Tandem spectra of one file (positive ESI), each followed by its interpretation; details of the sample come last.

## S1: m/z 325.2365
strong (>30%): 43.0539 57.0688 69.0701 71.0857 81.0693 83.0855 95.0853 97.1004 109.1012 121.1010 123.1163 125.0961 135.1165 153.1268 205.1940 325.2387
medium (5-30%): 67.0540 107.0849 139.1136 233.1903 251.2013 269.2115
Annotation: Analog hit: MG 16:1 | [M+H-H2O]+ | delta +13.9793 | +O -H2. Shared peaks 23, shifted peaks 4. Ion formula C19H33O4+. The link is tentative. Retention time: 3.7 min.
Assigned peaks: 57.0688 C4H9+; 67.0540 C5H7+; 69.0701 C5H9+; 71.0857 C5H11+; 81.0693 C6H9+; 83.0855 C6H11+; 95.0853 C7H11+; 97.1004 C7H13+; 107.0849 C8H11+; 109.1012 C8H13+; 121.1010 C9H13+; 123.1163 C9H15+; 125.0961 C8H13O+; 135.1165 C10H15+; 153.1268 C10H17O+; 233.1903 C16H25O+; 251.2013 C16H27O2+; 325.2387 C19H33O4+ (precursor)

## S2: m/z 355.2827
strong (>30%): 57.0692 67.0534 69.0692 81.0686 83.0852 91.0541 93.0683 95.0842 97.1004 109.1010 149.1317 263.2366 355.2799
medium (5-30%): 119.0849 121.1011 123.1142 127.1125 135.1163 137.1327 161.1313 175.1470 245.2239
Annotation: C21H38O4, [M+H]+: MG 18:2 or an isomer (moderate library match). Retention time: 3.9 min.
Assigned peaks: 81.0686 C6H9+; 83.0852 C6H11+; 91.0541 C7H7+; 95.0842 C7H11+; 97.1004 C7H13+; 109.1010 C8H13+; 119.0849 C9H11+; 121.1011 C9H13+; 135.1163 C10H15+; 137.1327 C10H17+; 149.1317 C11H17+; 161.1313 C12H17+; 175.1470 C13H19+; 245.2239 C18H29+; 263.2366 C18H31O+; 355.2799 C21H39O4+ (precursor)

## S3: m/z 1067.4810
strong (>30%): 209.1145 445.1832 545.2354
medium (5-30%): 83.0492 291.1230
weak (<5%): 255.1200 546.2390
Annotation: Ion formula C54H76NaO20+; adduct and structure open. Class: Benzodioxoles. Retention time: 3.7 min.
Assigned peaks: 83.0492 C5H7O+; 209.1145 C10H18NaO3+; 291.1230 C16H19O5+

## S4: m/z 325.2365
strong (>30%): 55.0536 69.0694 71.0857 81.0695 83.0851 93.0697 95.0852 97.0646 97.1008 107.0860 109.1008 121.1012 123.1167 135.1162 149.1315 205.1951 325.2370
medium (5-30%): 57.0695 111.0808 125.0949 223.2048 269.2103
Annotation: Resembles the [M+H-H2O]+ spectrum of MG 16:1 (m/z 311.2581); the precursor differs by +O -H2. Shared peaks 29, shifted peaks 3. That gives C19H33O4+. Most simply CH2 oxidized to a carbonyl, position undetermined. The link is tentative. Retention time: 3.8 min.
Assigned peaks: 55.0536 C4H7+; 57.0695 C4H9+; 69.0694 C5H9+; 71.0857 C5H11+; 81.0695 C6H9+; 83.0851 C6H11+; 93.0697 C7H9+; 95.0852 C7H11+; 97.0646 C6H9O+; 97.1008 C7H13+; 107.0860 C8H11+; 109.1008 C8H13+; 111.0808 C7H11O+; 121.1012 C9H13+; 123.1167 C9H15+; 125.0949 C8H13O+; 135.1162 C10H15+; 149.1315 C11H17+; 325.2370 C19H33O4+ (precursor)

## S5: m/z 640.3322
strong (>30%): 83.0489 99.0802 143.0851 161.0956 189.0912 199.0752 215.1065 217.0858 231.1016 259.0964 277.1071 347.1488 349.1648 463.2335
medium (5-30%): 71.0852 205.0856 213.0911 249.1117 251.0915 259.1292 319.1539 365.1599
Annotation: C32H50NO12+; most likely C32H46O12 as [M+NH4]+. No structure assigned. Retention time: 3.6 min.
Assigned peaks: 71.0852 C5H11+; 83.0489 C5H7O+; 99.0802 C6H11O+; 143.0851 C11H11+; 161.0956 C11H13O+; 189.0912 C12H13O2+; 199.0752 C13H11O2+; 205.0856 C12H13O3+; 213.0911 C14H13O2+; 215.1065 C14H15O2+; 217.0858 C13H13O3+; 231.1016 C14H15O3+; 249.1117 C14H17O4+; 251.0915 C13H15O5+; 259.0964 C15H15O4+; 277.1071 C15H17O5+; 319.1539 C18H23O5+; 347.1488 C19H23O6+; 349.1648 C19H25O6+; 365.1599 C19H25O7+; 463.2335 C25H35O8+
Chance of each structure for C32H46O12 [M+NH4]+: thapsigargicin, CC=C(C)C(=O)OC1C(C)=C2C(C1OC(=O)CCCCC)C(C)(OC(C)=O)CC(OC(=O)CCC)C1(O)C2OC(=O)C1(C)O (43%); CC=C(C)C(=O)OC1C(C)=C2C(C1OC(=O)CCCC)C(C)(OC(C)=O)CC(OC(=O)C(C)CC)C1(O)C2OC(=O)C1(C)O (7%); none of these (50%)

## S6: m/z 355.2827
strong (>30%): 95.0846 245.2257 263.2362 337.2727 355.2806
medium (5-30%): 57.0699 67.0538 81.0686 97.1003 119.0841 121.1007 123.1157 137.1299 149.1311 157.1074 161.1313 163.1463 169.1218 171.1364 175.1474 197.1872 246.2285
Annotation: Level 3: C21H38O4 | [M+H]+ | MG 18:2 or isomer. Retention time: 3.9 min.
Assigned peaks: 81.0686 C6H9+; 95.0846 C7H11+; 97.1003 C7H13+; 119.0841 C9H11+; 121.1007 C9H13+; 123.1157 C9H15+; 149.1311 C11H17+; 161.1313 C12H17+; 175.1474 C13H19+; 245.2257 C18H29+; 263.2362 C18H31O+; 337.2727 C21H37O3+; 355.2806 C21H39O4+ (precursor)

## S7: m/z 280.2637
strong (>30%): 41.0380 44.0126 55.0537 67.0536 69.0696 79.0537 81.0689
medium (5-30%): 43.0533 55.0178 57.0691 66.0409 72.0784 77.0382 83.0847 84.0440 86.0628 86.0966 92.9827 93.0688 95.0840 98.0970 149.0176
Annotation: Ion formula C18H34NO+; adduct and structure open. Retention time: 3.9 min.
Assigned peaks: 41.0380 C3H5+; 43.0533 C3H7+; 44.0126 CH2NO+; 55.0178 C3H3O+; 55.0537 C4H7+; 57.0691 C4H9+; 67.0536 C5H7+; 69.0696 C5H9+; 77.0382 C6H5+; 79.0537 C6H7+; 81.0689 C6H9+; 83.0847 C6H11+; 84.0440 C4H6NO+; 86.0966 C5H12N+; 93.0688 C7H9+; 95.0840 C7H11+; 98.0970 C6H12N+

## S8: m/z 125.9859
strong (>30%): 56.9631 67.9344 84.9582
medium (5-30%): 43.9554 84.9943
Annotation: Not annotated. Retention time: 3.9 min.

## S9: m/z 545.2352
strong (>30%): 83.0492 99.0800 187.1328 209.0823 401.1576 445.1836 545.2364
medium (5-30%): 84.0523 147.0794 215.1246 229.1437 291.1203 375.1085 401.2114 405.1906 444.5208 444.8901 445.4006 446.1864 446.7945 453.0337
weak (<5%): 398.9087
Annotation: C27H38NaO10+; most likely C27H38O10 as [M+Na]+. No structure assigned. Retention time: 3.5 min.
Assigned peaks: 83.0492 C5H7O+; 99.0800 C6H11O+; 147.0794 C10H11O+; 187.1328 C10H19O3+; 215.1246 C9H20NaO4+; 229.1437 C12H21O4+; 375.1085 C19H19O8+; 405.1906 C22H29O7+; 545.2364 C27H38NaO10+ (precursor)
Chance of each structure for C27H38O10 [M+Na]+: Neohelmanthicin C, CC=C(C)C(=O)OC(c1cc(OC)c2c(c1)OCO2)C(C)OC(=O)C(C)(O)C(C)OC(=O)CCCCC (44%); CC=C(C)C(=O)OC1C(O)C(OC(=O)C=C(C)CC)C(O)C(OC(=O)C(C)=CC)C1OC(=O)C(C)=CC (3%); none of these (53%)

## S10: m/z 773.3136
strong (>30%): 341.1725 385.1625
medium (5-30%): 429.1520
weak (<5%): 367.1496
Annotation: Not annotated. Retention time: 3.5 min.

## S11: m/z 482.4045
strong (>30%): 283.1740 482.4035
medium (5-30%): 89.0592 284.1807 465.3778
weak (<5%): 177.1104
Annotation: C25H56NO7+; most likely C25H52O7 as [M+NH4]+. No structure assigned. Class: Organooxygen compounds. Retention time: 4.0 min.
Assigned peaks: 283.1740 C12H27O7+; 465.3778 C25H53O7+; 482.4035 C25H56NO7+ (precursor)
Chance of each structure for C25H52O7 [M+NH4]+: CCCCCCCCCCCCCOCCOCCOCCOCCOCCOCCO (30%); CCCCCCCCCCCC(C)OCCOCCOCCOCCOCCOCCO (in silico) (6%); CCCCCCC(CCCCC)COCCOCCOCCOCCOCCOCCO (3%); none of these (61%)

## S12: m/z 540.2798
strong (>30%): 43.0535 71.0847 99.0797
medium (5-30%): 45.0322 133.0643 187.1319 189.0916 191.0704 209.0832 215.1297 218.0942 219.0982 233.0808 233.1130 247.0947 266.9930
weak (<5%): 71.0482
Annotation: C27H42NO10+; most likely C27H38O10 as [M+NH4]+. No structure assigned. Class: Benzodioxoles. Retention time: 3.8 min.
Assigned peaks: 43.0535 C3H7+; 45.0322 C2H5O+; 71.0482 C4H7O+; 71.0847 C5H11+; 99.0797 C6H11O+; 133.0643 C9H9O+; 187.1319 C10H19O3+; 189.0916 C12H13O2+; 191.0704 C11H11O3+; 215.1297 C14H17NO+•; 218.0942 C16H12N+; 233.0808 C13H13O4+; 247.0947 C14H15O4+
Chance of each structure for C27H38O10 [M+NH4]+: Neohelmanthicin C, CC=C(C)C(=O)OC(c1cc(OC)c2c(c1)OCO2)C(C)OC(=O)C(C)(O)C(C)OC(=O)CCCCC (33%); none of these (67%)

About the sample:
Species: Thapsia garganica
Preparation in this study: Tissues snap frozen, stored at -20C, extracted and analysed by LC-MS on an Agilent 6545 Q-TOF.
Dataset: Thapsia Chemical Defense
Tags: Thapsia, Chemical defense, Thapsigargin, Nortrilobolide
